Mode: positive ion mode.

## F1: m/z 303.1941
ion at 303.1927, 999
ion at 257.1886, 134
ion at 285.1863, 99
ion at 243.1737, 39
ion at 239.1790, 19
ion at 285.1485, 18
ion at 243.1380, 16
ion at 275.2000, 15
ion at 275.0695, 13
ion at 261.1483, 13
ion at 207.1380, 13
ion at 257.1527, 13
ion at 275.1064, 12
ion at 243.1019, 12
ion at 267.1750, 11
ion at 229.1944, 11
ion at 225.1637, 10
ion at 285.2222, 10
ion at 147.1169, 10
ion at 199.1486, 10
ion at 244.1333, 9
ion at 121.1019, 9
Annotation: The ion is C19H27O3+. Eluted at 8.4 min.
Structure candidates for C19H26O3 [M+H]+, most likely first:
CC12CCCC3(COC1=O)C1CCC4CC1(CCC23)CC4=O: 0.08
CC1(C(=O)O)CCCC2(C)C3=CCC4CC3(CCC12)CC4=O: 0.05
something else: 0.87
Peaks:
147.1169 = C11H15+
207.1380 = C13H19O2+ loss of C6H8O
225.1637 = C17H21+ loss of C2H6O3
229.1944 = C17H25+ loss of C2H2O3
239.1790 = C18H23+ loss of CH2O2 + H2O
243.1737 = C17H23O+ loss of C2H4O2
257.1527 = C17H21O2+ loss of C2H6O
257.1886 = C18H25O+ loss of CH2O2
261.1483 = C16H21O3+ loss of C3H6
275.2000 = C18H27O2+ loss of CO
303.1927 = C19H27O3+ (precursor)

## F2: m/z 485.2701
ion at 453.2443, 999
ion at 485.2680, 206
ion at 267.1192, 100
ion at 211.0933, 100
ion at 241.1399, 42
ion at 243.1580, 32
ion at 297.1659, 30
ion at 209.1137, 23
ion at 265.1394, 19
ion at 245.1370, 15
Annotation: Ion C23H42NaO9+, likely [M+Na]+ of C23H42O9; structure open. Eluted at 8.3 min.
Peaks:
211.0933 = C9H16NaO4+
241.1399 = C11H22NaO4+
267.1192 = C12H20NaO5+
453.2443 = C22H38NaO8+ loss of CH4O
485.2680 = C23H42NaO9+ (precursor)

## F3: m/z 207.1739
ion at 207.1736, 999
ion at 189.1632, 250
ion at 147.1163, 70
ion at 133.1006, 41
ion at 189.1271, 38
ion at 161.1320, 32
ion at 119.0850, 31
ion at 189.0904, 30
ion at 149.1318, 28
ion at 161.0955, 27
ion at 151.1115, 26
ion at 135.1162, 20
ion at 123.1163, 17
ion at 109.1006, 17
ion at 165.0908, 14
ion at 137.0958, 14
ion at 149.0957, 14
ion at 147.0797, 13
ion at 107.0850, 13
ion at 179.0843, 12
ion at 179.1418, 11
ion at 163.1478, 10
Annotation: The ion is C14H23O+. Eluted at 6.7 min.
Peaks:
107.0850 = C8H11+
109.1006 = C8H13+ loss of C6H10O
119.0850 = C9H11+ loss of C5H12O
123.1163 = C9H15+ loss of C5H8O
133.1006 = C10H13+ loss of C4H10O
135.1162 = C10H15+ loss of C4H8O
137.0958 = C9H13O+ loss of C5H10
147.1163 = C11H15+ loss of C3H8O
149.0957 = C10H13O+ loss of C4H10
149.1318 = C11H17+ loss of C3H6O
151.1115 = C10H15O+ loss of C4H8
161.1320 = C12H17+ loss of C2H6O
163.1478 = C12H19+ loss of C2H4O
179.1418 = C12H19O+ loss of C2H4
189.1632 = C14H21+ loss of H2O
207.1736 = C14H23O+ (precursor)

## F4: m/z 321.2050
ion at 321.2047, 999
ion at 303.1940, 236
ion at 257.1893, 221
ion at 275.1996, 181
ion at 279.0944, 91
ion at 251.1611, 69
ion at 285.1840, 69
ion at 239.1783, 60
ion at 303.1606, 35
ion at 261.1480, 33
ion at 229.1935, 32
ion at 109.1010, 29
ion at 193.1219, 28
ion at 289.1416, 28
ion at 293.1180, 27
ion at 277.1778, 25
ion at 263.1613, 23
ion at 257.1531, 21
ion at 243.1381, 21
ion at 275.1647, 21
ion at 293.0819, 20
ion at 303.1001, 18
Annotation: The ion is C19H29O4+. Eluted at 7.0 min.
Structure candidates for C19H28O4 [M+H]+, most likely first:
3-HYDROXY-4-(SUCCIN-2-YL)-CARYOLANE delta-LACTONE, CC12CCC3C(CC3(C)C)C3(C1)OC(=O)CC(C(=O)O)C3CC2: 0.15
something else: 0.85
Peaks:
109.1010 = C8H13+
193.1219 = C12H17O2+
229.1935 = C17H25+ loss of C2H4O4
239.1783 = C18H23+ loss of CH6O4
257.1531 = C17H21O2+ loss of C2H8O2
257.1893 = C18H25O+ loss of CH2O2 + H2O
261.1480 = C16H21O3+ loss of C3H8O
275.1996 = C18H27O2+ loss of CH2O2
277.1778 = C17H25O3+ loss of C2H4O
285.1840 = C19H25O2+ loss of 2 H2O
303.1940 = C19H27O3+ loss of H2O
321.2047 = C19H29O4+ (precursor)

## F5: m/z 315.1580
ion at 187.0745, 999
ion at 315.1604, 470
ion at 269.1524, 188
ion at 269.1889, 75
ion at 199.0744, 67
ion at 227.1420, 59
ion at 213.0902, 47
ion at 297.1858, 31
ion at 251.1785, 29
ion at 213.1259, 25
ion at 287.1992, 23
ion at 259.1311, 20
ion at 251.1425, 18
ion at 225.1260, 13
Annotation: The ion is C19H23O4+. Eluted at 7.3 min.
Peaks:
187.0745 = C12H11O2+
199.0744 = C13H11O2+
213.0902 = C14H13O2+
227.1420 = C16H19O+ loss of C3H4O3
269.1524 = C18H21O2+ loss of CH2O2
315.1604 = C19H23O4+ (precursor)

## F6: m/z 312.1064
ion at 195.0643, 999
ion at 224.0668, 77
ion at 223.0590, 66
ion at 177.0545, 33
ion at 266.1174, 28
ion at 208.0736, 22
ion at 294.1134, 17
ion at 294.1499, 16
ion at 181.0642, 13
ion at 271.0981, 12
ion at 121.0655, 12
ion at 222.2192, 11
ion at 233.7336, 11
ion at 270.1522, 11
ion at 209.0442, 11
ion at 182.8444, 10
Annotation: The ion is C14H18NO7+. Eluted at 7.3 min.
Peaks:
195.0643 = C10H11O4+
223.0590 = C11H11O5+ loss of C3H7NO2

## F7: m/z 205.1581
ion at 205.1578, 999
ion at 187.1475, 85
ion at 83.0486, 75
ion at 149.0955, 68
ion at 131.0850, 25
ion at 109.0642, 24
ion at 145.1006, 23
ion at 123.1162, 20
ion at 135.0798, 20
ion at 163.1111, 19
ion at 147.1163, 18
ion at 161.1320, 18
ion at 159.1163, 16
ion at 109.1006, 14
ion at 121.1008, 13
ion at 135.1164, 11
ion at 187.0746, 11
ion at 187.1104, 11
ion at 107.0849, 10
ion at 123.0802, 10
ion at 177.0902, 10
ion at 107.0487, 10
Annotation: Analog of alpha-Cyperone (C=C(C)C1C=C2C(C)C(=O)CCC2(C)CC1); mass difference -14.0157, -CH2. (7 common, 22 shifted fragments) Formula C14H20O, [M+H]+. Probably one CH2 fewer (demethylated form or lower homolog); the site is not known. The formula is firmer than the structure. Eluted at 6.6 min.
Peaks:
83.0486 = C5H7O+
107.0487 = C7H7O+ loss of C7H14
107.0849 = C8H11+ loss of C6H10O
109.0642 = C7H9O+ loss of C7H12
109.1006 = C8H13+ loss of C6H8O
121.1008 = C9H13+ loss of C5H8O
123.0802 = C8H11O+ loss of C6H10
123.1162 = C9H15+ loss of C5H6O
131.0850 = C10H11+ loss of C4H10O
135.0798 = C9H11O+ loss of C5H10
135.1164 = C10H15+ loss of C4H6O
145.1006 = C11H13+ loss of C3H8O
147.1163 = C11H15+ loss of C3H6O
149.0955 = C10H13O+ loss of C4H8
159.1163 = C12H15+ loss of C2H6O
161.1320 = C12H17+ loss of C2H4O
163.1111 = C11H15O+ loss of C3H6
187.1475 = C14H19+ loss of H2O
205.1578 = C14H21O+ (precursor)

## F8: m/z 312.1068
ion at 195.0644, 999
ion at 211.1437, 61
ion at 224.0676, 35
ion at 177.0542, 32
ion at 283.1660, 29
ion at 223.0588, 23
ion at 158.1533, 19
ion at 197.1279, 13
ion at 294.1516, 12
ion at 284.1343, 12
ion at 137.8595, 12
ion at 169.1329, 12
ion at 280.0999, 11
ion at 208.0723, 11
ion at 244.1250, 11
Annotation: The ion is C14H18NO7+. Eluted at 7.7 min.
Peaks:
195.0644 = C10H11O4+

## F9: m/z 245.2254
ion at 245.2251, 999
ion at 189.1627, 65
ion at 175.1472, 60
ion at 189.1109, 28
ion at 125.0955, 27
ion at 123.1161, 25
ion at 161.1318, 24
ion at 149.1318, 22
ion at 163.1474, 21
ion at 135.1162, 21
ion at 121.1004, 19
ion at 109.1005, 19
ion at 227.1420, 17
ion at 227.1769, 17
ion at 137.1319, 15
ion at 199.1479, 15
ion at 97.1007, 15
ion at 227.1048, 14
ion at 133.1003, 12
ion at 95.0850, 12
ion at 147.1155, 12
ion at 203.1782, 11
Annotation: The ion is C18H29+. Eluted at 8.3 min.
Peaks:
95.0850 = C7H11+
97.1007 = C7H13+
109.1005 = C8H13+
121.1004 = C9H13+
123.1161 = C9H15+
133.1003 = C10H13+
135.1162 = C10H15+
137.1319 = C10H17+
147.1155 = C11H15+ loss of C7H14
149.1318 = C11H17+ loss of C7H12
161.1318 = C12H17+ loss of C6H12
163.1474 = C12H19+ loss of C6H10
175.1472 = C13H19+ loss of C5H10
189.1627 = C14H21+ loss of C4H8
203.1782 = C15H23+ loss of C3H6
245.2251 = C18H29+ (precursor)

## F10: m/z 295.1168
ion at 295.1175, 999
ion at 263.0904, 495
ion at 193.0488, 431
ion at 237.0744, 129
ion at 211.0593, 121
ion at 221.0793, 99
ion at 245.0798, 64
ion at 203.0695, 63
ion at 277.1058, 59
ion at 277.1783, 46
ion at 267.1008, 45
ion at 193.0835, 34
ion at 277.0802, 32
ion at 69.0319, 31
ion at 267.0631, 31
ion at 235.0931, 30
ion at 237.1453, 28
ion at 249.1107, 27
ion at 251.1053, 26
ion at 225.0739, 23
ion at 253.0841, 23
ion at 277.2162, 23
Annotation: Ion C15H19O6+, likely [M+H]+ of C15H18O6; structure open. Eluted at 6.8 min.
Structure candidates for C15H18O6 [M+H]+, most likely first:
Erinaceolactone G, COC(=O)CC(C)Cc1c(OC)cc2c(c1O)COC2=O: 0.18
COc1cc(O)c2c(c1)C1OC(C)(OC)CC1(O)CC2=O: 0.03
something else: 0.79
Peaks:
193.0488 = C10H9O4+
203.0695 = C12H11O3+ loss of C3H8O3
211.0593 = C10H11O5+ loss of C5H8O
221.0793 = C12H13O4+ loss of C3H6O2
225.0739 = C11H13O5+ loss of C4H6O
237.0744 = C12H13O5+ loss of C3H6O
245.0798 = C14H13O4+ loss of CH6O2
249.1107 = C14H17O4+ loss of CH2O2
263.0904 = C14H15O5+ loss of CH4O
277.1058 = C15H17O5+ loss of H2O
295.1175 = C15H19O6+ (precursor)

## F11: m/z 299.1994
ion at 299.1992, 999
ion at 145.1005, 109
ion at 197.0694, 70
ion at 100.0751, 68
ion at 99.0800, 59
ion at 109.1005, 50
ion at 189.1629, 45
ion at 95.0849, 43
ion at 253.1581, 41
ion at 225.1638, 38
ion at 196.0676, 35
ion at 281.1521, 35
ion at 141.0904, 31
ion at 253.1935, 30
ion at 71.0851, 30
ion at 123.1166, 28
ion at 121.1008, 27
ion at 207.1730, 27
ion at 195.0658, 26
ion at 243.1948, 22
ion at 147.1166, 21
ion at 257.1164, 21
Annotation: The ion is C20H27O2+. Eluted at 8.2 min.
Structure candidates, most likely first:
hydroxyretinoate, CC(C=CC1=C(C)C(O)CCC1(C)C)=CC=CC(C)=CC(=O)O as [M+H-H2O]+: 0.14
3,4-didehydroretinoic acid, CC(C=CC1=C(C)C=CCC1(C)C)=CC=CC(C)=CC(=O)O as [M+H]+: 0.03
something else: 0.83
Peaks:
71.0851 = C5H11+
95.0849 = C7H11+
99.0800 = C6H11O+
109.1005 = C8H13+
121.1008 = C9H13+
123.1166 = C9H15+
141.0904 = C8H13O2+
145.1005 = C11H13+
147.1166 = C11H15+
189.1629 = C14H21+
207.1730 = C14H23O+ loss of C6H4O
253.1581 = C18H21O+ loss of C2H6O
253.1935 = C19H25+ loss of CH2O2
299.1992 = C20H27O2+ (precursor)

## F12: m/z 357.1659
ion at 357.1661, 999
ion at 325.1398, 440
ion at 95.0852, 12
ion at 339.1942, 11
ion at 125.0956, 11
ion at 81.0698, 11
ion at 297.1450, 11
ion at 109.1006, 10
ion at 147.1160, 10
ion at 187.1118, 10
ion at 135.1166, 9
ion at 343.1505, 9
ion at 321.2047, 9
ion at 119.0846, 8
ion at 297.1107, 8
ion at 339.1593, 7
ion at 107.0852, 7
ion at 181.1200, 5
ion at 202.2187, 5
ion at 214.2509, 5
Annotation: Ion C19H26NaO5+, likely [M+Na]+ of C19H26O5; structure open. Eluted at 8.0 min.
Peaks:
325.1398 = C18H22NaO4+ loss of CH4O
357.1661 = C19H26NaO5+ (precursor)

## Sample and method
Source given for the study: environmental samples
MS platform: LTQ Orbitrap Elite
Run details: material: sea spray aerosol on filter
Study: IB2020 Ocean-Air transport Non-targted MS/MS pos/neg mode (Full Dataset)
